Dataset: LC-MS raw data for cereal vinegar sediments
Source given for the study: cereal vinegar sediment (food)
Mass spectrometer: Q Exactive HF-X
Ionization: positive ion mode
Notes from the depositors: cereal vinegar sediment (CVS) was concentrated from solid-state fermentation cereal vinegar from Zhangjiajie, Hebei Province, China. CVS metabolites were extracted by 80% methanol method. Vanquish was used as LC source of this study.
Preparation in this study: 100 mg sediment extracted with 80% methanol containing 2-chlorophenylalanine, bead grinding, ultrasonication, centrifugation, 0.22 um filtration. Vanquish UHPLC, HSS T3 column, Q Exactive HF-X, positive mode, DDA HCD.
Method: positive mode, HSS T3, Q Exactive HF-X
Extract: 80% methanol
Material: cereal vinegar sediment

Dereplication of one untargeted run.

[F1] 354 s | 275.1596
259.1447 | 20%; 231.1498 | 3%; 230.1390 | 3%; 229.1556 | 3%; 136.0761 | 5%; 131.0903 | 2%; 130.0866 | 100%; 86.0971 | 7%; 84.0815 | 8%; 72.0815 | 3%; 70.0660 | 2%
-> Likely formula C12H22N2O5 ([M+H]+, ion C12H23N2O5+). Class: Carboxylic acids and derivatives.
Annotated peaks: 84.0815 C5H10N+; 86.0971 C5H12N+; 130.0866 C6H12NO2+; 136.0761 C8H10NO+

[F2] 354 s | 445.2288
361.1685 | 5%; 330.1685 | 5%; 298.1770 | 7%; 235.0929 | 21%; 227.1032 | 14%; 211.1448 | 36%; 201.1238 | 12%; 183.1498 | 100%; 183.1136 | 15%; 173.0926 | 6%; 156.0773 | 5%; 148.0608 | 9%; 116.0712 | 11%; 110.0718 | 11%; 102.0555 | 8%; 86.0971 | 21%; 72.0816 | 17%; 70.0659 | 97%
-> Likely formula C19H32N4O8 ([M+H]+, ion C19H33N4O8+). Class: Polypeptides.
Annotated peaks: 70.0659 C4H8N+; 72.0816 C4H10N+; 86.0971 C5H12N+; 102.0555 C4H8NO2+; 110.0718 C5H8N3+; 116.0712 C5H10NO2+; 148.0608 C5H10NO4+; 156.0773 C6H10N3O2+; 173.0926 C7H13N2O3+; 183.1136 C9H15N2O2+; 183.1498 C10H19N2O+; 201.1238 C9H17N2O3+; 211.1448 C11H19N2O2+; 227.1032 C10H15N2O4+; 235.0929 C8H15N2O6+; 298.1770 C14H24N3O4+

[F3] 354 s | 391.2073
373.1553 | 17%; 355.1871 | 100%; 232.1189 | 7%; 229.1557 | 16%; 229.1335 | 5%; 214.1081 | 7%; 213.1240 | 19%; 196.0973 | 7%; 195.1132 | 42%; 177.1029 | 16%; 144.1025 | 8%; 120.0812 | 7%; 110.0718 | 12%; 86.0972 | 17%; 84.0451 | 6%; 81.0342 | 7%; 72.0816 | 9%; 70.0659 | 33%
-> Likely formula C17H30N2O8 ([M+H]+, ion C17H31N2O8+). Class: Carboxylic acids and derivatives.
Annotated peaks: 70.0659 C4H8N+; 72.0816 C4H10N+; 81.0342 C5H5O+; 84.0451 C4H6NO+; 86.0972 C5H12N+; 120.0812 C8H10N+; 144.1025 C7H14NO2+; 177.1029 C10H13N2O+; 195.1132 C10H15N2O2+; 196.0973 C10H14NO3+; 213.1240 C10H17N2O3+; 214.1081 C10H16NO4+; 229.1557 C11H21N2O3+; 232.1189 C10H18NO5+; 355.1871 C17H27N2O6+ (2 H2O lost)

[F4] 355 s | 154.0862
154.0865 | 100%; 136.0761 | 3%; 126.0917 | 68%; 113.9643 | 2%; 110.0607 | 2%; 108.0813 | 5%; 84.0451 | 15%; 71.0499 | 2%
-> The ion is C8H12NO2+. Possibly formed in the source.
Annotated peaks: 84.0451 C4H6NO+ (C4H6O lost); 108.0813 C7H10N+ (CH2O2 lost); 126.0917 C7H12NO+ (CO lost); 136.0761 C8H10NO+ (H2O lost); 154.0865 C8H12NO2+ precursor

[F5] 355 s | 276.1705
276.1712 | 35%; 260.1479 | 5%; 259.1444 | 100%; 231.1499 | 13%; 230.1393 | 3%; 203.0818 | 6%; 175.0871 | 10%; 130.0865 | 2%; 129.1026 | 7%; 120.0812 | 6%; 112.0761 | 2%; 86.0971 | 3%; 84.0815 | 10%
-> Likely formula C15H21N3O2 ([M+H]+, ion C15H22N3O2+). Class: Carboxylic acids and derivatives.
Annotated peaks: 84.0815 C5H10N+; 120.0812 C8H10N+; 129.1026 C6H13N2O+; 175.0871 C10H11N2O+; 203.0818 C11H11N2O2+ (C4H11N lost); 231.1499 C14H19N2O+ (CH3NO lost); 259.1444 C15H19N2O2+ (NH3 lost); 276.1712 C15H22N3O2+ precursor
Ranked candidates for C15H21N3O2 [M+H]+: 3-(4-aminobutyl)-6-benzylpiperazine-2,5-dione, NCCCCC1NC(=O)C(Cc2ccccc2)NC1=O, p=39%; not listed, p=61%

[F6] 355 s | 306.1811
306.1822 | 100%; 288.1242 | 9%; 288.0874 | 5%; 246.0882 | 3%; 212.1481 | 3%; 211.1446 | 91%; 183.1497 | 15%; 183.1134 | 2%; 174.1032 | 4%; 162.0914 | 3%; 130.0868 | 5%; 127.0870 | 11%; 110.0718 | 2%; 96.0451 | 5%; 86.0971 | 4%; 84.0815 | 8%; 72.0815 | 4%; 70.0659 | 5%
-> The ion is C16H24N3O3+. Possibly formed in the source.
Annotated peaks: 70.0659 C4H8N+; 72.0815 C4H10N+; 84.0815 C5H10N+; 86.0971 C5H12N+; 96.0451 C5H6NO+; 127.0870 C6H11N2O+; 130.0868 C6H12NO2+; 174.1032 C10H12N3+; 183.1497 C10H19N2O+; 211.1446 C11H19N2O2+ (C5H5NO lost); 306.1822 C16H24N3O3+ precursor

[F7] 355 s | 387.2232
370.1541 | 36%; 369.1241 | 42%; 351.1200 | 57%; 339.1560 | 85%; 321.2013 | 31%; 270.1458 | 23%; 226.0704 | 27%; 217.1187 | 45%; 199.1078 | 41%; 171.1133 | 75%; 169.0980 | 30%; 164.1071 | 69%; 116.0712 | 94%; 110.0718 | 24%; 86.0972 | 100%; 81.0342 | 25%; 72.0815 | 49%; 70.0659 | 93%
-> Likely formula C17H30N4O6 ([M+H]+, ion C17H31N4O6+).
Annotated peaks: 70.0659 C4H8N+; 72.0815 C4H10N+; 81.0342 C5H5O+; 86.0972 C5H12N+; 110.0718 C5H8N3+; 116.0712 C5H10NO2+; 164.1071 C10H14NO+; 169.0980 C8H13N2O2+; 171.1133 C8H15N2O2+; 199.1078 C9H15N2O3+; 217.1187 C9H17N2O4+; 226.0704 C8H10N4O4+•; 270.1458 C12H20N3O4+

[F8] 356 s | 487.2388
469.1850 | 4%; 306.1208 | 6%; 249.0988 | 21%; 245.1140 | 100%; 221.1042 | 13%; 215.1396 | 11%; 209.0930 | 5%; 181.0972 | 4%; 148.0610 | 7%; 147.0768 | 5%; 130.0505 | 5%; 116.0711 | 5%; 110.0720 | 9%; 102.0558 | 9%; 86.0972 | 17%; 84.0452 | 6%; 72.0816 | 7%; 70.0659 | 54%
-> Likely formula C21H34N4O9 ([M+H]+, ion C21H35N4O9+). Class: Polypeptides.
Annotated peaks: 70.0659 C4H8N+; 72.0816 C4H10N+; 84.0452 C4H6NO+; 86.0972 C5H12N+; 102.0558 C4H8NO2+; 110.0720 C5H8N3+; 116.0711 C5H10NO2+; 130.0505 C5H8NO3+; 147.0768 C5H11N2O3+; 148.0610 C5H10NO4+; 181.0972 C9H13N2O2+; 209.0930 C10H13N2O3+; 215.1396 C10H19N2O3+; 221.1042 C10H13N4O2+; 245.1140 C10H17N2O5+
Ranked candidates for C21H34N4O9 [M+H]+: CC(C)CC(N)C(=O)NC(CCC(=O)O)C(=O)N1CCCC1C(=O)NC(CCC(=O)O)C(=O)O (in silico), p=7%; CCC(C)C(N)C(=O)NC(CCC(=O)O)C(=O)N1CCCC1C(=O)NC(CCC(=O)O)C(=O)O (in silico), p=5%; not listed, p=88%

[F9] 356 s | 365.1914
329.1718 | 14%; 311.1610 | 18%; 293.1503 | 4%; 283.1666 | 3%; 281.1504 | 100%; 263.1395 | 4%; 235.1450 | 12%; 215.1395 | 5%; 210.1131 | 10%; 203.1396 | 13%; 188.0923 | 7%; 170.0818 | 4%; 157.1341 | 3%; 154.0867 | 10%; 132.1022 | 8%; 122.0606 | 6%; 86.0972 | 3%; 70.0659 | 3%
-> Likely formula C15H28N2O8 ([M+H]+, ion C15H29N2O8+).
Annotated peaks: 122.0606 C7H8NO+; 132.1022 C6H14NO2+; 154.0867 C8H12NO2+; 188.0923 C8H14NO4+; 203.1396 C9H19N2O3+; 215.1395 C10H19N2O3+; 235.1450 C13H19N2O2+; 281.1504 C14H21N2O4+ (CH8O4 lost); 293.1503 C15H21N2O4+ (H8O4 lost); 311.1610 C15H23N2O5+ (3 H2O lost); 329.1718 C15H25N2O6+ (2 H2O lost)

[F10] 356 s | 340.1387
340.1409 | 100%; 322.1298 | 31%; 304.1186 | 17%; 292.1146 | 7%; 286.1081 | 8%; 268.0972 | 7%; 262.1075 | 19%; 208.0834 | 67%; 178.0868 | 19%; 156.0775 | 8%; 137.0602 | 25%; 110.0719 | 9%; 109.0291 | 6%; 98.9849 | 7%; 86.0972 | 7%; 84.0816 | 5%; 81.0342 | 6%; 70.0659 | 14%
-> The ion is C16H22NO7+.
Annotated peaks: 70.0659 C4H8N+; 81.0342 C5H5O+; 84.0816 C5H10N+; 86.0972 C5H12N+; 109.0291 C6H5O2+; 137.0602 C8H9O2+; 178.0868 C10H12NO2+; 208.0834 C7H14NO6+; 268.0972 C16H14NO3+ (H8O4 lost); 286.1081 C16H16NO4+ (3 H2O lost); 304.1186 C16H18NO5+ (2 H2O lost); 322.1298 C16H20NO6+ (H2O lost); 340.1409 C16H22NO7+ precursor

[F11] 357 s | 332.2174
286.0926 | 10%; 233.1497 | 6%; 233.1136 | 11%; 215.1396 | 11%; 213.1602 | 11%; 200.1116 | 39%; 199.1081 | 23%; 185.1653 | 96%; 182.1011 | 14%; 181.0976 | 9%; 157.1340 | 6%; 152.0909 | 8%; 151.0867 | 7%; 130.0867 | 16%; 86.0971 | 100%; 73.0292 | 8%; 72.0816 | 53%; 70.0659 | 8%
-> Likely formula C15H29N3O5 ([M+H]+, ion C15H30N3O5+).
Annotated peaks: 70.0659 C4H8N+; 72.0816 C4H10N+; 73.0292 C3H5O2+; 86.0971 C5H12N+; 130.0867 C6H12NO2+; 151.0867 C8H11N2O+; 157.1340 C8H17N2O+; 181.0976 C9H13N2O2+; 185.1653 C10H21N2O+; 199.1081 C9H15N2O3+; 213.1602 C11H21N2O2+; 215.1396 C10H19N2O3+; 233.1136 C9H17N2O5+ (C6H13N lost); 233.1497 C10H21N2O4+ (C5H9NO lost)

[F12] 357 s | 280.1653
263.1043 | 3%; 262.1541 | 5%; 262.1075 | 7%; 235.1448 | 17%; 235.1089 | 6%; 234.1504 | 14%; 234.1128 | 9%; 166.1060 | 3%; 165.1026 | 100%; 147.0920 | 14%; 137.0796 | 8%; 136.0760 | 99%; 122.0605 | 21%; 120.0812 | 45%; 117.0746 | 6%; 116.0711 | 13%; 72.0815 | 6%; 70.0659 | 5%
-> Likely formula C14H21N3O3 ([M+H]+, ion C14H22N3O3+).
Annotated peaks: 70.0659 C4H8N+; 72.0815 C4H10N+; 116.0711 C5H10NO2+; 120.0812 C8H10N+; 122.0605 C7H8NO+; 136.0760 C8H10NO+; 147.0920 C9H11N2+; 165.1026 C9H13N2O+; 234.1128 C13H16NO3+ (CH6N2 lost); 235.1089 C12H15N2O3+ (C2H7N lost); 235.1448 C13H19N2O2+ (CH3NO lost)

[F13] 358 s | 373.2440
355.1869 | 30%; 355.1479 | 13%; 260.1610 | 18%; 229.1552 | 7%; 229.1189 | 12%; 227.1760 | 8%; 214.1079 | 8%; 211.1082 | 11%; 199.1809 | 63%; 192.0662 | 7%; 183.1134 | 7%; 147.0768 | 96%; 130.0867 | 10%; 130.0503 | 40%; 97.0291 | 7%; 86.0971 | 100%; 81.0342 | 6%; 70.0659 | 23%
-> Likely formula C17H32N4O5 ([M+H]+, ion C17H33N4O5+).
Annotated peaks: 70.0659 C4H8N+; 81.0342 C5H5O+; 86.0971 C5H12N+; 97.0291 C5H5O2+; 130.0503 C5H8NO3+; 130.0867 C6H12NO2+; 147.0768 C5H11N2O3+; 183.1134 C9H15N2O2+; 192.0662 C10H10NO3+; 199.1809 C11H23N2O+; 211.1082 C10H15N2O3+; 214.1079 C10H16NO4+; 227.1760 C12H23N2O2+; 229.1189 C10H17N2O4+; 229.1552 C11H21N2O3+; 260.1610 C11H22N3O4+

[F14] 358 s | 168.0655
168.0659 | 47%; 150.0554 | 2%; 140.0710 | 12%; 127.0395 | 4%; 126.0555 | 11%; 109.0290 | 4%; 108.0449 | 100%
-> The ion is C8H10NO3+.
Annotated peaks: 108.0449 C6H6NO+ (C2H4O2 lost); 126.0555 C6H8NO2+ (C2H2O lost); 140.0710 C7H10NO2+ (CO lost); 168.0659 C8H10NO3+ precursor

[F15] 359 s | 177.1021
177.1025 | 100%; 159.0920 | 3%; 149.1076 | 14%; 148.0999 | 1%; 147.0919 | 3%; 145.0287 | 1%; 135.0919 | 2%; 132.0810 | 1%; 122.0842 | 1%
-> The ion is C10H13N2O+.
Annotated peaks: 132.0810 C9H10N+ (CH3NO lost); 135.0919 C8H11N2+ (C2H2O lost); 147.0919 C9H11N2+ (CH2O lost); 149.1076 C9H13N2+ (CO lost); 159.0920 C10H11N2+ (H2O lost); 177.1025 C10H13N2O+ precursor

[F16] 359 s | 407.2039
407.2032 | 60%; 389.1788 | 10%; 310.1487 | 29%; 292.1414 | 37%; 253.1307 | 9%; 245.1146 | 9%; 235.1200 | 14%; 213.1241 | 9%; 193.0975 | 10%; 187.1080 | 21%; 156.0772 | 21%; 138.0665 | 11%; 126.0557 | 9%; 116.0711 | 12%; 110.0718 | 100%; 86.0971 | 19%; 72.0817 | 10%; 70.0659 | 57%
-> Likely formula C18H26N6O5 ([M+H]+, ion C18H27N6O5+). Class: Polypeptides.
Annotated peaks: 70.0659 C4H8N+; 72.0817 C4H10N+; 86.0971 C5H12N+; 110.0718 C5H8N3+; 116.0711 C5H10NO2+; 126.0557 C6H8NO2+; 138.0665 C6H8N3O+; 156.0772 C6H10N3O2+; 187.1080 C8H15N2O3+; 193.0975 C10H13N2O2+; 213.1241 C10H17N2O3+; 235.1200 C11H15N4O2+; 245.1146 C10H17N2O5+; 253.1307 C11H17N4O3+; 292.1414 C13H18N5O3+; 407.2032 C18H27N6O5+ precursor

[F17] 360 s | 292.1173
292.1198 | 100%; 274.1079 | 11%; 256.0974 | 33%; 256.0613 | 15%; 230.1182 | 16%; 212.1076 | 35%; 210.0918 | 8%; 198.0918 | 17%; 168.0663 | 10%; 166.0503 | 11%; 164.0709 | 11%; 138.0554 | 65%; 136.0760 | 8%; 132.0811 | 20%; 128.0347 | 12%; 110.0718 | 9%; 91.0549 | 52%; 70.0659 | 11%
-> The ion is C15H18NO5+.
Annotated peaks: 70.0659 C4H8N+; 91.0549 C7H7+; 128.0347 C5H6NO3+; 132.0811 C9H10N+; 136.0760 C8H10NO+; 138.0554 C7H8NO2+; 164.0709 C9H10NO2+; 166.0503 C8H8NO3+; 168.0663 C8H10NO3+; 198.0918 C13H12NO+ (C2H6O4 lost); 210.0918 C14H12NO+ (CH6O4 lost); 212.1076 C14H14NO+ (CH4O4 lost); 230.1182 C14H16NO2+ (CH2O3 lost); 256.0974 C15H14NO3+ (2 H2O lost); 274.1079 C15H16NO4+ (H2O lost); 292.1198 C15H18NO5+ precursor

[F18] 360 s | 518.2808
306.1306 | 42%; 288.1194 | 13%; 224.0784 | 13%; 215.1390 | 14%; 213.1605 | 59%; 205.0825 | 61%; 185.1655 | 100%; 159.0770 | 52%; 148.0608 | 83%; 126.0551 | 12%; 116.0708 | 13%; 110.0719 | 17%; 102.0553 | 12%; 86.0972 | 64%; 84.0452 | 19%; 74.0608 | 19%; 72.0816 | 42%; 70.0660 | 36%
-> Likely formula C22H39N5O9 ([M+H]+, ion C22H40N5O9+). Class: Polypeptides.
Annotated peaks: 70.0660 C4H8N+; 72.0816 C4H10N+; 74.0608 C3H8NO+; 84.0452 C4H6NO+; 86.0972 C5H12N+; 102.0553 C4H8NO2+; 110.0719 C5H8N3+; 116.0708 C5H10NO2+; 126.0551 C6H8NO2+; 148.0608 C5H10NO4+; 159.0770 C6H11N2O3+; 185.1655 C10H21N2O+; 205.0825 C7H13N2O5+; 213.1605 C11H21N2O2+; 288.1194 C11H18N3O6+; 306.1306 C11H20N3O7+

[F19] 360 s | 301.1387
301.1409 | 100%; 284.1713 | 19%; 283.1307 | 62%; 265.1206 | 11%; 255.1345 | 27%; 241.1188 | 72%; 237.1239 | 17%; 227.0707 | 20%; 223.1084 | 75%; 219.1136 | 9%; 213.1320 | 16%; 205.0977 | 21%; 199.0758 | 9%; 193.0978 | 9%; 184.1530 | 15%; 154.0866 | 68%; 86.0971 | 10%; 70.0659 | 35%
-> Likely formula C13H20N2O6 ([M+H]+, ion C13H21N2O6+).
Annotated peaks: 70.0659 C4H8N+; 86.0971 C5H12N+; 154.0866 C8H12NO2+; 193.0978 C10H13N2O2+; 205.0977 C11H13N2O2+ (C2H8O4 lost); 219.1136 C12H15N2O2+ (CH6O4 lost); 223.1084 C11H15N2O3+ (C2H6O3 lost); 237.1239 C12H17N2O3+ (CH2O2 + H2O lost); 241.1188 C11H17N2O4+ (C2H4O2 lost); 255.1345 C12H19N2O4+ (CH2O2 lost); 283.1307 C13H19N2O5+ (H2O lost); 301.1409 C13H21N2O6+ precursor

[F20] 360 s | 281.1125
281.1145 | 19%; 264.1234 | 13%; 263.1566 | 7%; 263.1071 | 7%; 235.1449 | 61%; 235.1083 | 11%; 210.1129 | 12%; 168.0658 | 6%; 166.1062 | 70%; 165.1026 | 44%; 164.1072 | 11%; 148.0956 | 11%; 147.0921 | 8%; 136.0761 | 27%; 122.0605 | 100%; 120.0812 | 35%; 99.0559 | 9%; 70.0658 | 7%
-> Likely formula C13H16N2O5 ([M+H]+, ion C13H17N2O5+). Class: Carboxylic acids and derivatives.
Annotated peaks: 70.0658 C4H8N+; 99.0559 C4H7N2O+; 120.0812 C8H10N+; 122.0605 C7H8NO+; 136.0761 C8H10NO+; 147.0921 C9H11N2+; 164.1072 C10H14NO+; 165.1026 C9H13N2O+; 168.0658 C8H10NO3+; 210.1129 C11H16NO3+ (C2HNO2 lost); 235.1083 C12H15N2O3+ (CH2O2 lost); 281.1145 C13H17N2O5+ precursor

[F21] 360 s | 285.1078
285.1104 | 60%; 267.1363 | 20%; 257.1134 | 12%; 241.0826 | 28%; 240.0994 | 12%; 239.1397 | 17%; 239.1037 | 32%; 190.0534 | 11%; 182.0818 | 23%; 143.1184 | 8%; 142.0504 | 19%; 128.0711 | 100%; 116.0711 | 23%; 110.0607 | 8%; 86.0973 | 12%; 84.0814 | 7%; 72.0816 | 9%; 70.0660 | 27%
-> Likely formula C12H16N2O6 ([M+H]+, ion C12H17N2O6+).
Annotated peaks: 70.0660 C4H8N+; 72.0816 C4H10N+; 84.0814 C5H10N+; 86.0973 C5H12N+; 110.0607 C6H8NO+; 116.0711 C5H10NO2+; 128.0711 C6H10NO2+; 142.0504 C6H8NO3+; 182.0818 C9H12NO3+; 239.1037 C11H15N2O4+ (CH2O2 lost); 241.0826 C10H13N2O5+ (C2H4O lost); 257.1134 C11H17N2O5+ (CO lost); 285.1104 C12H17N2O6+ precursor

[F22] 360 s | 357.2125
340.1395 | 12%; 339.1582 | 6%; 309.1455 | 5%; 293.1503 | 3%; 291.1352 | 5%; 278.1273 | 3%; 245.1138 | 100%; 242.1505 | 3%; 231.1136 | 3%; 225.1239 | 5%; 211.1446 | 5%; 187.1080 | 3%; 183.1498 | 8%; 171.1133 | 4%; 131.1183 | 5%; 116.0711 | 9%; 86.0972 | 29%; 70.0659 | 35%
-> Likely formula C16H28N4O5 ([M+H]+, ion C16H29N4O5+).
Annotated peaks: 70.0659 C4H8N+; 86.0972 C5H12N+; 116.0711 C5H10NO2+; 131.1183 C6H15N2O+; 183.1498 C10H19N2O+; 211.1446 C11H19N2O2+; 225.1239 C11H17N2O3+; 245.1138 C10H17N2O5+

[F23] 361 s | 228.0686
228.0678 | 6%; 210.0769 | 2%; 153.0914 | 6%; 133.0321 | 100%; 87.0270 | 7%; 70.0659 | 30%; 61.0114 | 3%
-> Tentative composition C10H14NO3S+.
Annotated peaks: 70.0659 C4H8N+; 87.0270 C4H7S+; 133.0321 C5H9O2S+ (C5H5NO lost); 153.0914 C9H13O2+ (CHNOS lost); 228.0678 C10H14NO3S+ precursor
Ranked candidates for C10H14NO3S [M]+: CSCCC(C(=O)O)[n+]1cccc(O)c1 (in silico), p=17%; not listed, p=83%

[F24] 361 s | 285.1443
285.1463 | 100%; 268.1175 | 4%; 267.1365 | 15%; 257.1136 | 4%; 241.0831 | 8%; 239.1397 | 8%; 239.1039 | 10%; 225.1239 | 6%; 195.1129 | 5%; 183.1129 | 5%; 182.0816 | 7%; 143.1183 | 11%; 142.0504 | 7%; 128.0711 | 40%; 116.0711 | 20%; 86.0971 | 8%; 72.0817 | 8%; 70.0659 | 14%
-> The ion is C13H21N2O5+. Class: Carboxylic acids and derivatives.
Annotated peaks: 70.0659 C4H8N+; 72.0817 C4H10N+; 86.0971 C5H12N+; 116.0711 C5H10NO2+; 128.0711 C6H10NO2+; 142.0504 C6H8NO3+; 143.1183 C7H15N2O+; 182.0816 C9H12NO3+; 183.1129 C9H15N2O2+; 195.1129 C10H15N2O2+ (C3H6O3 lost); 225.1239 C11H17N2O3+ (C2H4O2 lost); 239.1039 C11H15N2O4+ (C2H6O lost); 239.1397 C12H19N2O3+ (CH2O2 lost); 241.0831 C10H13N2O5+ (C3H8 lost); 257.1136 C11H17N2O5+ (C2H4 lost); 285.1463 C13H21N2O5+ precursor

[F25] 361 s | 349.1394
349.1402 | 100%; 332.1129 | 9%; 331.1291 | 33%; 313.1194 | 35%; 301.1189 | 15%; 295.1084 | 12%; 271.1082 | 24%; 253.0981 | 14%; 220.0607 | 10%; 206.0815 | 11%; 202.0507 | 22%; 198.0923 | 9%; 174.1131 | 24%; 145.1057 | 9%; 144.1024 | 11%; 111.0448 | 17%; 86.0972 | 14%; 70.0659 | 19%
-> The ion is C17H21N2O6+.
Annotated peaks: 70.0659 C4H8N+; 86.0972 C5H12N+; 111.0448 C6H7O2+; 144.1024 C7H14NO2+; 174.1131 C8H16NO3+; 198.0923 C13H12NO+; 202.0507 C11H8NO3+; 206.0815 C11H12NO3+; 220.0607 C11H10NO4+; 253.0981 C15H13N2O2+ (C2H8O4 lost); 271.1082 C15H15N2O3+ (C2H6O3 lost); 295.1084 C17H15N2O3+ (3 H2O lost); 301.1189 C16H17N2O4+ (CH4O2 lost); 313.1194 C17H17N2O4+ (2 H2O lost); 349.1402 C17H21N2O6+ precursor

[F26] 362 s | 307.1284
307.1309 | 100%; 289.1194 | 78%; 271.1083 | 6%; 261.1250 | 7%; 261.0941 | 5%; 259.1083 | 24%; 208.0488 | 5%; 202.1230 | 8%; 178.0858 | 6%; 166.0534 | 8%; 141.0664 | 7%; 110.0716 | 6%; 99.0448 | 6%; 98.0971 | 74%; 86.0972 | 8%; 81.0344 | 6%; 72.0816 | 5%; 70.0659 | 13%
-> Tentative composition C15H19N2O5+.
Annotated peaks: 70.0659 C4H8N+; 72.0816 C4H10N+; 81.0344 C5H5O+; 86.0972 C5H12N+; 98.0971 C6H12N+; 99.0448 C5H7O2+; 141.0664 C6H9N2O2+; 166.0534 C11H6N2+•; 202.1230 C13H16NO+; 259.1083 C14H15N2O3+ (CH4O2 lost); 261.1250 C14H17N2O3+ (CH2O2 lost); 271.1083 C15H15N2O3+ (2 H2O lost); 289.1194 C15H17N2O4+ (H2O lost); 307.1309 C15H19N2O5+ precursor

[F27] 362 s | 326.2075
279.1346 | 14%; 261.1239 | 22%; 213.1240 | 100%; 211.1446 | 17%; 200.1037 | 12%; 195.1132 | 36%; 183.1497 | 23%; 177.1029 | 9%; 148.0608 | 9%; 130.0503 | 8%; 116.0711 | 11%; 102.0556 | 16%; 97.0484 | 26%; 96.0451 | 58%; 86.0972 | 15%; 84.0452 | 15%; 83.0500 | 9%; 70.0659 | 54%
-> Likely formula C16H27N3O4 ([M+H]+, ion C16H28N3O4+).
Annotated peaks: 70.0659 C4H8N+; 83.0500 C5H7O+; 84.0452 C4H6NO+; 86.0972 C5H12N+; 96.0451 C5H6NO+; 102.0556 C4H8NO2+; 116.0711 C5H10NO2+; 130.0503 C5H8NO3+; 148.0608 C5H10NO4+; 177.1029 C10H13N2O+; 183.1497 C10H19N2O+; 195.1132 C10H15N2O2+; 200.1037 C8H14N3O3+; 211.1446 C11H19N2O2+; 213.1240 C10H17N2O3+

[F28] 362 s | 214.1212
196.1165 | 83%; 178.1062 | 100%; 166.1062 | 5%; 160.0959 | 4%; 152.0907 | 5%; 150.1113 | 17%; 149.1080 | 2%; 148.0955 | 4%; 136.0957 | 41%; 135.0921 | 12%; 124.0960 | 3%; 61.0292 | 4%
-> No annotation.

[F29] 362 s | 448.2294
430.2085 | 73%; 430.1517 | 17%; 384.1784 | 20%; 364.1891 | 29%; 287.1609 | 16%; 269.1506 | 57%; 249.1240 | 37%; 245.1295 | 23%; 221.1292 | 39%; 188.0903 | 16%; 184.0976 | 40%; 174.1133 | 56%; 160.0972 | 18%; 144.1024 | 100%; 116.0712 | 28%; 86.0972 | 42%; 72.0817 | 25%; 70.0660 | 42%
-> The ion is C20H30N7O5+. Another ion of the same compound would help confirm this.
Annotated peaks: 70.0660 C4H8N+; 72.0817 C4H10N+; 86.0972 C5H12N+; 116.0712 C5H10NO2+; 144.1024 C7H14NO2+; 160.0972 C7H14NO3+; 174.1133 C8H16NO3+; 184.0976 C9H14NO3+; 221.1292 C12H17N2O2+; 245.1295 C14H17N2O2+; 249.1240 C13H17N2O3+; 269.1506 C13H21N2O4+; 287.1609 C13H23N2O5+; 384.1784 C18H22N7O3+ (C2H8O2 lost)
